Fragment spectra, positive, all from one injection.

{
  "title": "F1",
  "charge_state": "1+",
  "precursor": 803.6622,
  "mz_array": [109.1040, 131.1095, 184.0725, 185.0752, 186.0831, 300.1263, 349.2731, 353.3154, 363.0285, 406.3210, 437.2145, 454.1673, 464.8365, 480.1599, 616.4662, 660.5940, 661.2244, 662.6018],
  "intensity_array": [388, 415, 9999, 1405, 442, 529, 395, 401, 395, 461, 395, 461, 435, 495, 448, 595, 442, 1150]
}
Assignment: Ion formula C45H92N2O7P+; adduct and structure open. Confidence 0.97. Eluted at 9.2 min.
Peak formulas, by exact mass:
  184.0725 C5H15NO4P+
  353.3154 C21H41N2O2+
  616.4662 C34H67NO6P+
  660.5940 C42H78NO4+

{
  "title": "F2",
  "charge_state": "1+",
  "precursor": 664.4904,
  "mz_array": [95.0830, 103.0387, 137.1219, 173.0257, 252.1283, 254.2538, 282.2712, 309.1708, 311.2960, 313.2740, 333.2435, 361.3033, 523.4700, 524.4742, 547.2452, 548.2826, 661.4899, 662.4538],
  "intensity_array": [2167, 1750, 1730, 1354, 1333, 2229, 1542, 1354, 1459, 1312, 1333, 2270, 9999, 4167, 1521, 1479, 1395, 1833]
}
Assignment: Level 3: PE 30:0 | C35H70NO8P | [M+H]+. Sum composition; the individual chains are not resolved. Eluted at 9.3 min.
Peak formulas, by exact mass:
  103.0387 C4H7O3+
  309.1708 C17H25O5+
  311.2960 C20H39O2+
  313.2740 C19H37O3+
  333.2435 C21H33O3+
  523.4700 C33H63O4+

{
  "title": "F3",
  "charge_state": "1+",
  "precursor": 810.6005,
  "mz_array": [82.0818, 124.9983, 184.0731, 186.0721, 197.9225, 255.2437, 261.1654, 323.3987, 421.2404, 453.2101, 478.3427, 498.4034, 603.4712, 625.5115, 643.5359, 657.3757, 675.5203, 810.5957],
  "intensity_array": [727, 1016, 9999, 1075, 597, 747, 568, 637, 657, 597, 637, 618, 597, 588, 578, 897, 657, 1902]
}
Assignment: Fragments are those of a phosphatidylcholine. Mass fits PC 38:4, C46H84NO8P, as [M+H]+. Eluted at 10.0 min.
Peak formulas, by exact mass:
  184.0731 C5H15NO4P+
  261.1654 C20H21+
  478.3427 C28H49NO3P+
  498.4034 C29H57NO3P+
  603.4712 C34H68O6P+
  625.5115 C34H74O7P+
  810.5957 precursor

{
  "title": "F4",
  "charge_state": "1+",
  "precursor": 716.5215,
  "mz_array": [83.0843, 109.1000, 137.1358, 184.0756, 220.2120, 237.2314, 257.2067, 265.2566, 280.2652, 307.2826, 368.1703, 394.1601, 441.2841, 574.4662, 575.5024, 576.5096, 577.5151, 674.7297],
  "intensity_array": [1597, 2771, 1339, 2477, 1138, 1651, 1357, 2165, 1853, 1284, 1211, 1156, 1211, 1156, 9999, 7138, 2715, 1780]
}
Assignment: Ion formula C39H75NO8P+; adduct and structure open. Class: Glycerophospholipids. Confidence 0.99. Eluted at 10.6 min.
Peak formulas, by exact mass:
  83.0843 C6H11+
  109.1000 C8H13+
  184.0756 C12H10NO+
  280.2652 C18H34NO+
  394.1601 C16H29NO8P+
  575.5024 C37H67O4+
  576.5096 C33H71NO4P+

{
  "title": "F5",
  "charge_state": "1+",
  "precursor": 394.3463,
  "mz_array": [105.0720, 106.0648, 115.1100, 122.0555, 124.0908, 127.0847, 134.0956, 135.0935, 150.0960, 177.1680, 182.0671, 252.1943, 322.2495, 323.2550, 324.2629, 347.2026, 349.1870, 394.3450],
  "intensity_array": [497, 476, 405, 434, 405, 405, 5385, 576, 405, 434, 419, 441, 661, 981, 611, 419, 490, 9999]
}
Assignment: Ion C28H44N+, likely [M+H]+ of C28H43N; structure open. Confidence 0.90. Eluted at 10.8 min.
Structure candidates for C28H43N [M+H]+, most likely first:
  DODPA, CC(C)(C)CC(C)(C)c1ccc(Nc2ccc(C(C)(C)CC(C)(C)C)cc2)cc1 0.30
  CCC(C)CC(C)(C)c1ccc(Nc2ccc(C(C)(C)CC(C)(C)C)cc2)cc1 0.05
  other 0.65
Peak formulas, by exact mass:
  106.0648 C7H8N+
  134.0956 C9H12N+
  394.3450 precursor

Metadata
Organism or sample type: Pseudomonas aeruginosa
Acquired on: maXis
Strain: PACF09
Treatment: bicarbonate
Data set: Bicarbonate and Pseudomonas 3D
MassIVE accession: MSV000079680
